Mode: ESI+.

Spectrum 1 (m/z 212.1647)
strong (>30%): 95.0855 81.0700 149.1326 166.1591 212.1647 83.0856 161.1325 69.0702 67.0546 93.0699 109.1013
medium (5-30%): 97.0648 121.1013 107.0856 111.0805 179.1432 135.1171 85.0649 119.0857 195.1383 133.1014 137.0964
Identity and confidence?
The ion is C12H22NO2+. Confidence 0.98. Elutes at 211 s.
Annotated peaks: 67.0546: C5H7+; 69.0702: C5H9+; 81.0700: C6H9+; 83.0856: C6H11+; 85.0649: C5H9O+; 93.0699: C7H9+; 95.0855: C7H11+; 97.0648: C6H9O+; 107.0856: C8H11+; 109.1013: C8H13+; 111.0805: C7H11O+; 119.0857: C9H11+ loss of C3H11NO2; 121.1013: C9H13+ loss of C3H9NO2; 133.1014: C10H13+ loss of C2H9NO2; 135.1171: C10H15+ loss of C2H7NO2; 137.0964: C9H13O+ loss of C3H9NO; 149.1326: C11H17+ loss of CH5NO2; 166.1591: C11H20N+ loss of CH2O2; 195.1383: C12H19O2+ loss of NH3; 212.1647: C12H22NO2+ precursor

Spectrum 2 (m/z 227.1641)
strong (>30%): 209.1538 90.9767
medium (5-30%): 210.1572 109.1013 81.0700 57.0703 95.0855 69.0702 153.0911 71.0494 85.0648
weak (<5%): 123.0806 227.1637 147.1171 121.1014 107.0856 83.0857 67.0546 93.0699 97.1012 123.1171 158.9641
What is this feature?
C13H23O3+; most likely C13H22O3 as [M+H]+. No structure assigned. Confidence 0.97. Elutes at 210 s.
Annotated peaks: 57.0703: C4H9+; 69.0702: C5H9+; 71.0494: C4H7O+; 81.0700: C6H9+; 85.0648: C5H9O+; 95.0855: C7H11+; 107.0856: C8H11+; 109.1013: C8H13+; 121.1014: C9H13+; 123.0806: C8H11O+; 147.1171: C11H15+ loss of C2H8O3; 153.0911: C9H13O2+ loss of C4H10O; 209.1538: C13H21O2+ loss of H2O; 227.1637: C13H23O3+ precursor

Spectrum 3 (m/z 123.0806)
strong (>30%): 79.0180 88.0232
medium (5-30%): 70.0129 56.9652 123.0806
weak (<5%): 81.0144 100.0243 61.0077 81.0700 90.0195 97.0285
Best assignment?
C8H11O+; most likely C8H10O as [M+H]+. No structure assigned. Confidence 0.98. Elutes at 172 s.
Annotated peaks: 79.0180: C5H3O+ loss of C3H8; 123.0806: C8H11O+ precursor

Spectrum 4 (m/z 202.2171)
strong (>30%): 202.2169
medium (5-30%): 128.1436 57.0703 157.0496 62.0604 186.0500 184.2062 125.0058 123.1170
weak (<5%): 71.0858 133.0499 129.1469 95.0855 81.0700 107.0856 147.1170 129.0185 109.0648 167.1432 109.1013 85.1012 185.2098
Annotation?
C12H28NO+; most likely C12H27NO as [M+H]+. No structure assigned. Confidence 0.93. Elutes at 211 s.
Annotated peaks: 57.0703: C4H9+; 62.0604: C2H8NO+; 71.0858: C5H11+; 81.0700: C6H9+; 85.1012: C6H13+; 95.0855: C7H11+; 109.1013: C8H13+ loss of C4H15NO; 128.1436: C8H18N+ loss of C4H10O; 184.2062: C12H26N+ loss of H2O; 202.2169: C12H28NO+ precursor

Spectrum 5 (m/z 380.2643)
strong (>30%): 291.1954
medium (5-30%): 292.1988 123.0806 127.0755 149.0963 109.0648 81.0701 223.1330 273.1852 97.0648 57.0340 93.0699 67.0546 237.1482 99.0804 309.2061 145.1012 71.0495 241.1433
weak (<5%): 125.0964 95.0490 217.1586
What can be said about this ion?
C18H38NO7+; most likely C18H34O7 as [M+NH4]+. No structure assigned. Confidence 0.92. Elutes at 172 s.
Annotated peaks: 57.0340: C3H5O+; 67.0546: C5H7+; 71.0495: C4H7O+; 81.0701: C6H9+; 93.0699: C7H9+; 95.0490: C6H7O+; 97.0648: C6H9O+; 99.0804: C6H11O+; 109.0648: C7H9O+; 123.0806: C8H11O+; 125.0964: C8H13O+; 127.0755: C7H11O2+; 145.1012: C11H13+; 149.0963: C10H13O+; 217.1586: C15H21O+; 291.1954: C18H27O3+ loss of H11NO4; 309.2061: C18H29O4+ loss of H9NO3

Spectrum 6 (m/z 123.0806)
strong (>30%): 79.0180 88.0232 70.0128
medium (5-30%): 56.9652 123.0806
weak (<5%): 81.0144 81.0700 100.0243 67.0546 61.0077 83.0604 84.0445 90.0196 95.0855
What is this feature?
C8H11O+; most likely C8H10O as [M+H]+. No structure assigned. Confidence 0.99. Elutes at 218 s.
Annotated peaks: 79.0180: C5H3O+ loss of C3H8; 123.0806: C8H11O+ precursor

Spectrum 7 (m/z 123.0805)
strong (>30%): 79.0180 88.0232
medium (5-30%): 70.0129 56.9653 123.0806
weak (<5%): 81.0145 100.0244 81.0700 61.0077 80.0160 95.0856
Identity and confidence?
C8H11O+; most likely C8H10O as [M+H]+. No structure assigned. Confidence 0.98. Elutes at 205 s.
Annotated peaks: 79.0180: C5H3O+ loss of C3H8; 123.0806: C8H11O+ precursor

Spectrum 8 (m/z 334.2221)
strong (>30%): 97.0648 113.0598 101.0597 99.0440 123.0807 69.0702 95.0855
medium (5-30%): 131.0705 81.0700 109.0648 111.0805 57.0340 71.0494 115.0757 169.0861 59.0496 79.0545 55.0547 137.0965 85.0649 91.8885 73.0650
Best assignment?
The ion is C16H32NO6+. Confidence 0.98. Elutes at 186 s.
Annotated peaks: 55.0547: C4H7+; 57.0340: C3H5O+; 59.0496: C3H7O+; 69.0702: C5H9+; 71.0494: C4H7O+; 73.0650: C4H9O+; 79.0545: C6H7+; 81.0700: C6H9+; 85.0649: C5H9O+; 95.0855: C7H11+; 97.0648: C6H9O+; 99.0440: C5H7O2+; 101.0597: C5H9O2+; 109.0648: C7H9O+; 111.0805: C7H11O+; 113.0598: C6H9O2+; 115.0757: C6H11O2+; 123.0807: C8H11O+; 131.0705: C6H11O3+; 137.0965: C9H13O+; 169.0861: C9H13O3+

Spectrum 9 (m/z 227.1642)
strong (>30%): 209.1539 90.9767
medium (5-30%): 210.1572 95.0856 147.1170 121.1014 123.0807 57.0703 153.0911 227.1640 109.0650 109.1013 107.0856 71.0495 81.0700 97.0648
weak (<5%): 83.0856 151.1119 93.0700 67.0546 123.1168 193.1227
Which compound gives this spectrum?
C13H23O3+; most likely C13H22O3 as [M+H]+. No structure assigned. Confidence 0.98. Elutes at 198 s.
Annotated peaks: 57.0703: C4H9+; 67.0546: C5H7+; 71.0495: C4H7O+; 81.0700: C6H9+; 83.0856: C6H11+; 93.0700: C7H9+; 95.0856: C7H11+; 97.0648: C6H9O+; 107.0856: C8H11+; 109.0650: C7H9O+; 109.1013: C8H13+; 121.1014: C9H13+; 123.0807: C8H11O+; 123.1168: C9H15+; 147.1170: C11H15+ loss of C2H8O3; 151.1119: C10H15O+ loss of C3H8O2; 153.0911: C9H13O2+ loss of C4H10O; 193.1227: C12H17O2+ loss of CH6O; 209.1539: C13H21O2+ loss of H2O; 227.1640: C13H23O3+ precursor

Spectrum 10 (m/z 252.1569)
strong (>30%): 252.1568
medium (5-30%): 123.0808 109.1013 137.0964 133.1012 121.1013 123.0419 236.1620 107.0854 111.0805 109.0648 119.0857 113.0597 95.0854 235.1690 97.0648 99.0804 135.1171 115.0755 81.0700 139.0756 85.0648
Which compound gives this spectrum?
C12H23NNaO3+; most likely C12H23NO3 as [M+Na]+. No structure assigned. Class: Fatty Acyls. Another ion of the same compound would help confirm this. Confidence 0.90. Elutes at 209 s.
Annotated peaks: 81.0700: C6H9+; 85.0648: C5H9O+; 95.0854: C7H11+; 97.0648: C6H9O+; 99.0804: C6H11O+; 107.0854: C8H11+; 109.0648: C7H9O+; 109.1013: C8H13+; 111.0805: C7H11O+; 113.0597: C6H9O2+; 115.0755: C6H11O2+; 119.0857: C9H11+; 121.1013: C9H13+; 123.0419: C5H8NaO2+; 123.0808: C8H11O+; 133.1012: C10H13+; 135.1171: C10H15+; 137.0964: C9H13O+; 139.0756: C8H11O2+; 252.1568: C12H23NNaO3+ precursor

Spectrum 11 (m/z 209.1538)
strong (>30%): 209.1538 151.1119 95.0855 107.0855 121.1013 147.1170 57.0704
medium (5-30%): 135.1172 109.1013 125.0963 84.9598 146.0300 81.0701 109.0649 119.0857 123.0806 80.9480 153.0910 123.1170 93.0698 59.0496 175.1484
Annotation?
The ion is C13H21O2+. Confidence 1.00. Elutes at 201 s.
Annotated peaks: 57.0704: C4H9+; 59.0496: C3H7O+; 81.0701: C6H9+; 93.0698: C7H9+; 95.0855: C7H11+; 107.0855: C8H11+; 109.0649: C7H9O+; 109.1013: C8H13+; 119.0857: C9H11+ loss of C4H10O2; 121.1013: C9H13+ loss of C4H8O2; 123.0806: C8H11O+ loss of C5H10O; 123.1170: C9H15+ loss of C4H6O2; 125.0963: C8H13O+ loss of C5H8O; 135.1172: C10H15+ loss of C3H6O2; 147.1170: C11H15+ loss of C2H6O2; 151.1119: C10H15O+ loss of C3H6O; 153.0910: C9H13O2+ loss of C4H8; 209.1538: C13H21O2+ precursor

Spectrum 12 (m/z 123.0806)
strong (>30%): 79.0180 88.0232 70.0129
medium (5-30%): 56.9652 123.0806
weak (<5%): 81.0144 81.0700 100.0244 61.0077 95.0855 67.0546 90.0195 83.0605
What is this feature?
C8H11O+; most likely C8H10O as [M+H]+. No structure assigned. Confidence 0.98. Elutes at 195 s.
Annotated peaks: 79.0180: C5H3O+ loss of C3H8; 123.0806: C8H11O+ precursor

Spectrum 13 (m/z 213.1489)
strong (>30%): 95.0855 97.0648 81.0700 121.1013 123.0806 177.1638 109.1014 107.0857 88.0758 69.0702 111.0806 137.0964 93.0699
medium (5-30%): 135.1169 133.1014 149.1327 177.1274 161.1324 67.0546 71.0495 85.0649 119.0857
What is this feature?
The ion is C12H21O3+. Confidence 1.00. Elutes at 178 s.
Annotated peaks: 67.0546: C5H7+; 69.0702: C5H9+; 71.0495: C4H7O+; 81.0700: C6H9+; 85.0649: C5H9O+; 93.0699: C7H9+; 95.0855: C7H11+; 97.0648: C6H9O+; 107.0857: C8H11+; 109.1014: C8H13+; 111.0806: C7H11O+; 119.0857: C9H11+ loss of C3H10O3; 121.1013: C9H13+ loss of C3H8O3; 123.0806: C8H11O+ loss of C4H10O2; 133.1014: C10H13+ loss of C2H8O3; 135.1169: C10H15+ loss of C2H6O3; 137.0964: C9H13O+ loss of C3H8O2; 149.1327: C11H17+ loss of CH2O2 + H2O; 177.1274: C12H17O+ loss of 2 H2O

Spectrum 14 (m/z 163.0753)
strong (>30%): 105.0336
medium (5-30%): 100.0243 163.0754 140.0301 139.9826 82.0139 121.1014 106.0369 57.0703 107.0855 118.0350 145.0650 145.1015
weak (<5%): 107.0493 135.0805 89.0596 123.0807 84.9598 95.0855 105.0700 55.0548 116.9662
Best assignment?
The ion is C10H11O2+. Confidence 0.94. Elutes at 219 s.
Annotated peaks: 105.0336: C7H5O+ loss of C3H6O; 107.0493: C7H7O+ loss of C3H4O; 107.0855: C8H11+ loss of C2O2; 135.0805: C9H11O+ loss of CO; 145.0650: C10H9O+ loss of H2O; 163.0754: C10H11O2+ precursor
Structure candidates, most likely first: 5% 3-hydroxypropyl benzoate, O=C(OCCCO)c1ccccc1 as [M+H-H2O]+; 5% Benzoylacetone, CC(=O)CC(=O)c1ccccc1 as [M+H]+; 4% Allyl benzoate, C=CCOC(=O)c1ccccc1 as [M+H]+; 86% not listed

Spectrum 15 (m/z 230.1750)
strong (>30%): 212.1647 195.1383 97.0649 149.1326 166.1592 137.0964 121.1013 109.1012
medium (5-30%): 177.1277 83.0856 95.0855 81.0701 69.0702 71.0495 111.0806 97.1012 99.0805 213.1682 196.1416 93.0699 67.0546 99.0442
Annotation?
The ion is C12H24NO3+. Confidence 1.00. Elutes at 187 s.
Annotated peaks: 67.0546: C5H7+; 69.0702: C5H9+; 71.0495: C4H7O+; 81.0701: C6H9+; 83.0856: C6H11+; 93.0699: C7H9+; 95.0855: C7H11+; 97.0649: C6H9O+; 97.1012: C7H13+; 99.0442: C5H7O2+; 99.0805: C6H11O+; 109.1012: C8H13+; 111.0806: C7H11O+; 121.1013: C9H13+; 137.0964: C9H13O+ loss of C3H11NO2; 149.1326: C11H17+ loss of CH7NO3; 166.1592: C11H20N+ loss of CH2O2 + H2O; 177.1277: C12H17O+ loss of 2 H2O + NH3; 195.1383: C12H19O2+ loss of H2O + NH3; 212.1647: C12H22NO2+ loss of H2O

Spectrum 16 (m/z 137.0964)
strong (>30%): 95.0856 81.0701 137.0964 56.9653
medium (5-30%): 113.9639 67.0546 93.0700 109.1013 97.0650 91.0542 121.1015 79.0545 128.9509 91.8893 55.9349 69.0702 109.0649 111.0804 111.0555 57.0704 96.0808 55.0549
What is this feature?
The ion is C9H13O+. Confidence 1.00. Elutes at 198 s.
Annotated peaks: 55.0549: C4H7+ loss of C5H6O; 57.0704: C4H9+ loss of C5H4O; 67.0546: C5H7+ loss of C4H6O; 69.0702: C5H9+ loss of C4H4O; 79.0545: C6H7+ loss of C3H6O; 81.0701: C6H9+ loss of C3H4O; 91.0542: C7H7+ loss of C2H6O; 93.0700: C7H9+ loss of C2H4O; 95.0856: C7H11+ loss of C2H2O; 97.0650: C6H9O+ loss of C3H4; 109.0649: C7H9O+ loss of C2H4; 109.1013: C8H13+ loss of CO; 111.0804: C7H11O+ loss of C2H2; 137.0964: C9H13O+ precursor

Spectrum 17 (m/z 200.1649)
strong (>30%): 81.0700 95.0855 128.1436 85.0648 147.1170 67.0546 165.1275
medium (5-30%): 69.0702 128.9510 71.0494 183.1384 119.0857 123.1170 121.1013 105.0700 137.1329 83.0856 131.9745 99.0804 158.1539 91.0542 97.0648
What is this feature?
The ion is C11H22NO2+. Confidence 0.96. Elutes at 203 s.
Annotated peaks: 67.0546: C5H7+; 69.0702: C5H9+; 71.0494: C4H7O+; 81.0700: C6H9+; 83.0856: C6H11+; 85.0648: C5H9O+; 91.0542: C7H7+; 95.0855: C7H11+; 97.0648: C6H9O+; 99.0804: C6H11O+; 105.0700: C8H9+ loss of C3H13NO2; 119.0857: C9H11+ loss of C2H11NO2; 121.1013: C9H13+ loss of C2H9NO2; 123.1170: C9H15+ loss of C2H7NO2; 137.1329: C10H17+ loss of CH5NO2; 147.1170: C11H15+ loss of 2 H2O + NH3; 158.1539: C9H20NO+ loss of C2H2O; 165.1275: C11H17O+ loss of H2O + NH3; 183.1384: C11H19O2+ loss of NH3

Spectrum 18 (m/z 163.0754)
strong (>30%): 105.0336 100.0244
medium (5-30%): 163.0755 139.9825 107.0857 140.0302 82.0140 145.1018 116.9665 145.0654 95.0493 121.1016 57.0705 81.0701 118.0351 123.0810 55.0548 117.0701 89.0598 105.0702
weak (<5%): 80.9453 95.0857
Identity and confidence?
The ion is C10H11O2+. Confidence 0.98. Elutes at 207 s.
Annotated peaks: 55.0548: C4H7+; 81.0701: C6H9+ loss of C4H2O2; 95.0493: C6H7O+ loss of C4H4O; 105.0336: C7H5O+ loss of C3H6O; 105.0702: C8H9+ loss of C2H2O2; 107.0857: C8H11+ loss of C2O2; 117.0701: C9H9+ loss of CH2O2; 145.0654: C10H9O+ loss of H2O; 163.0755: C10H11O2+ precursor
Structure candidates for C10H10O2 [M+H]+, most likely first: 30% Allyl benzoate, C=CCOC(=O)c1ccccc1; 4% Benzoylacetone, CC(=O)CC(=O)c1ccccc1; 66% not listed

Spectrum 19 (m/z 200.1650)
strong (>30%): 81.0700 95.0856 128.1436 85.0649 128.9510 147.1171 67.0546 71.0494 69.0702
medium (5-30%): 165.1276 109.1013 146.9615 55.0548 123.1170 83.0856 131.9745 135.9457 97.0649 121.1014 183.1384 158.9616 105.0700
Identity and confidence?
The ion is C11H22NO2+. Confidence 0.96. Elutes at 182 s.
Annotated peaks: 55.0548: C4H7+; 67.0546: C5H7+; 69.0702: C5H9+; 71.0494: C4H7O+; 81.0700: C6H9+; 83.0856: C6H11+; 85.0649: C5H9O+; 95.0856: C7H11+; 97.0649: C6H9O+; 105.0700: C8H9+ loss of C3H13NO2; 109.1013: C8H13+ loss of C3H9NO2; 121.1014: C9H13+ loss of C2H9NO2; 123.1170: C9H15+ loss of C2H7NO2; 147.1171: C11H15+ loss of 2 H2O + NH3; 165.1276: C11H17O+ loss of H2O + NH3; 183.1384: C11H19O2+ loss of NH3

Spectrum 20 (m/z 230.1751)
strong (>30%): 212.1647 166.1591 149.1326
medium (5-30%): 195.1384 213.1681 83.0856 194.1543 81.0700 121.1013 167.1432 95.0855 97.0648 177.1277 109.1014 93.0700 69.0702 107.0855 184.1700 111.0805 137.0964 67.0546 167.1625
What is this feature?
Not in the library, but it fragments like Dodecanedioic acid (O=C(O)CCCCCCCCCCC(=O)O) offset by -0.9840 = +HN -O. That gives C12H23NO3 ([M+H]+). Treat the relationship as a lead only. Elutes at 197 s.
Annotated peaks: 67.0546: C5H7+; 69.0702: C5H9+; 81.0700: C6H9+; 83.0856: C6H11+; 93.0700: C7H9+; 95.0855: C7H11+; 97.0648: C6H9O+; 107.0855: C8H11+; 109.1014: C8H13+; 111.0805: C7H11O+; 121.1013: C9H13+; 149.1326: C11H17+ loss of CH7NO3; 166.1591: C11H20N+ loss of CH2O2 + H2O; 167.1432: C11H19O+ loss of CH5NO2; 177.1277: C12H17O+ loss of 2 H2O + NH3; 184.1700: C11H22NO+ loss of CH2O2; 194.1543: C12H20NO+ loss of 2 H2O; 195.1384: C12H19O2+ loss of H2O + NH3; 212.1647: C12H22NO2+ loss of H2O

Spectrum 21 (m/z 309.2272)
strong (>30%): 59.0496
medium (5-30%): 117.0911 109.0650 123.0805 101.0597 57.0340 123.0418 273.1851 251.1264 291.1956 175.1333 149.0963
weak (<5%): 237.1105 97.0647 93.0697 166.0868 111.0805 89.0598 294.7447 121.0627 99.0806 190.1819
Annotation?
C15H33O6+; most likely C15H32O6 as [M+H]+. No structure assigned. Confidence 0.95. Elutes at 178 s.
Annotated peaks: 57.0340: C3H5O+; 59.0496: C3H7O+; 89.0598: C4H9O2+; 93.0697: C7H9+; 97.0647: C6H9O+; 101.0597: C5H9O2+; 109.0650: C7H9O+; 111.0805: C7H11O+; 117.0911: C6H13O2+; 123.0805: C8H11O+; 149.0963: C10H13O+; 175.1333: C9H19O3+
Structure candidates for C15H32O6 [M+H]+, most likely first: 30% PPG (5), CC(O)COC(C)COC(C)COC(C)COC(C)CO; 21% CC(O)COC(C)COCC(C)OCC(C)OCC(C)O; 5% CC(O)COCC(C)OC(C)COCC(C)OC(C)CO; 44% not listed

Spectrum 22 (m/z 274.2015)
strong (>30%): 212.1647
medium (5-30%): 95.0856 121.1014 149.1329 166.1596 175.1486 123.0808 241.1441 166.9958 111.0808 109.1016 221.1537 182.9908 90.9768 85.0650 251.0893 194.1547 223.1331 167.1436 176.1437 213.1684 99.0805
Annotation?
The ion is C14H28NO4+. Confidence 0.97. Elutes at 203 s.
Annotated peaks: 85.0650: C5H9O+; 95.0856: C7H11+; 99.0805: C6H11O+; 109.1016: C8H13+; 111.0808: C7H11O+; 121.1014: C9H13+; 123.0808: C8H11O+; 149.1329: C11H17+; 166.1596: C11H20N+; 167.1436: C11H19O+; 175.1486: C13H19+ loss of CH9NO4; 176.1437: C12H18N+ loss of C2H10O4; 194.1547: C12H20NO+ loss of C2H8O3; 212.1647: C12H22NO2+ loss of C2H6O2; 221.1537: C14H21O2+ loss of 2 H2O + NH3

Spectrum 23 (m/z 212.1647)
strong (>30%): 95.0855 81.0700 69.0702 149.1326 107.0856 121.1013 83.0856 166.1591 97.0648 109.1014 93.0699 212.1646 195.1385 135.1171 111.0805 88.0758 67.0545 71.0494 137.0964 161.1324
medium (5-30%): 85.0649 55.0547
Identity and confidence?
The ion is C12H22NO2+. Confidence 0.99. Elutes at 190 s.
Annotated peaks: 55.0547: C4H7+; 67.0545: C5H7+; 69.0702: C5H9+; 71.0494: C4H7O+; 81.0700: C6H9+; 83.0856: C6H11+; 85.0649: C5H9O+; 88.0758: C4H10NO+; 93.0699: C7H9+; 95.0855: C7H11+; 97.0648: C6H9O+; 107.0856: C8H11+; 109.1014: C8H13+; 111.0805: C7H11O+; 121.1013: C9H13+ loss of C3H9NO2; 135.1171: C10H15+ loss of C2H7NO2; 137.0964: C9H13O+ loss of C3H9NO; 149.1326: C11H17+ loss of CH5NO2; 166.1591: C11H20N+ loss of CH2O2; 195.1385: C12H19O2+ loss of NH3; 212.1646: C12H22NO2+ precursor

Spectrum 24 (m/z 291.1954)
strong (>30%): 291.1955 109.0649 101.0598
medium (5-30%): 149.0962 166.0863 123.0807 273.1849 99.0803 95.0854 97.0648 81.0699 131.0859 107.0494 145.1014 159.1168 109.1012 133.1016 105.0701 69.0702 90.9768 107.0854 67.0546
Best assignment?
The ion is C18H27O3+. Confidence 1.00. Elutes at 194 s.
Annotated peaks: 67.0546: C5H7+; 69.0702: C5H9+; 81.0699: C6H9+; 95.0854: C7H11+; 97.0648: C6H9O+; 99.0803: C6H11O+; 101.0598: C5H9O2+; 105.0701: C8H9+; 107.0494: C7H7O+; 107.0854: C8H11+; 109.0649: C7H9O+; 109.1012: C8H13+; 123.0807: C8H11O+; 131.0859: C10H11+; 133.1016: C10H13+; 145.1014: C11H13+; 149.0962: C10H13O+; 159.1168: C12H15+; 273.1849: C18H25O2+ loss of H2O; 291.1955: C18H27O3+ precursor

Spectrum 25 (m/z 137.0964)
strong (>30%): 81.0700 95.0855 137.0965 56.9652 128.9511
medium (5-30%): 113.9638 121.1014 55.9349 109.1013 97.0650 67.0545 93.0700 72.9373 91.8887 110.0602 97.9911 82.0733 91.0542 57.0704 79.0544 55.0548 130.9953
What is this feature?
C9H13O+; most likely C9H12O as [M+H]+. No structure assigned. Confidence 0.92. Elutes at 176 s.
Annotated peaks: 55.0548: C4H7+ loss of C5H6O; 57.0704: C4H9+ loss of C5H4O; 67.0545: C5H7+ loss of C4H6O; 79.0544: C6H7+ loss of C3H6O; 81.0700: C6H9+ loss of C3H4O; 91.0542: C7H7+ loss of C2H6O; 93.0700: C7H9+ loss of C2H4O; 95.0855: C7H11+ loss of C2H2O; 97.0650: C6H9O+ loss of C3H4; 109.1013: C8H13+ loss of CO; 137.0965: C9H13O+ precursor

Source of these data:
MS platform: Q Exactive
Run type: blank
Title: Schizophrenia and aging study
Tags: Metabolomics, Stool, LC/MS
